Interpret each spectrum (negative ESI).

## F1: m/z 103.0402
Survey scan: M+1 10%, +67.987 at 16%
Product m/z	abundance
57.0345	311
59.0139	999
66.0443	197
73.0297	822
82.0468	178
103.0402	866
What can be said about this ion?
The ion is C4H7O3-. Class: Organooxygen compounds. Eluted at 0.2 min. Collision energy 40.

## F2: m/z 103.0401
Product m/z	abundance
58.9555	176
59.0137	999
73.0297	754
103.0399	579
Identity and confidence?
The ion is C4H7O3-. Class: Organooxygen compounds. Eluted at 0.8 min. Collision energy 40.

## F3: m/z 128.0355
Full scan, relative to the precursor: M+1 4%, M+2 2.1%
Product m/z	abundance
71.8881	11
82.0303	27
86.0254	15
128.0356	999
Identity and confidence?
Fragment formulas: 86.0254 C3H4NO2-, 82.0303 C4H4NO-. The ion is C5H6NO3-. Eluted at 0.8 min. Collision energy 40.

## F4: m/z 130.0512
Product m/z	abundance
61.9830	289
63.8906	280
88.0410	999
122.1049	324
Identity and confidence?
The ion is C5H8NO3-. Class: Carboxylic acids and derivatives. Eluted at 1.0 min. Collision energy 40.

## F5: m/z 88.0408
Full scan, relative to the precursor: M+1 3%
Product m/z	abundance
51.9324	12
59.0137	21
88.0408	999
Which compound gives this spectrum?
The ion is C3H6NO2-. Possibly formed in the source. Eluted at 1.0 min. Collision energy 40.

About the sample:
Source: Mus musculus
Acquired on: Thermo Q Exactive Plus Orbitrap
Preparation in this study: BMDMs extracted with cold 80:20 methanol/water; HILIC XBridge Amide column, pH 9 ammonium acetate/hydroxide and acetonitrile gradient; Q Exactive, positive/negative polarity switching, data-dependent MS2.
This injection: dose: 20 ng/mL; treatment: IL-4; material: bone marrow-derived macrophages; time: 16 hours; genotype: wild type
Dataset: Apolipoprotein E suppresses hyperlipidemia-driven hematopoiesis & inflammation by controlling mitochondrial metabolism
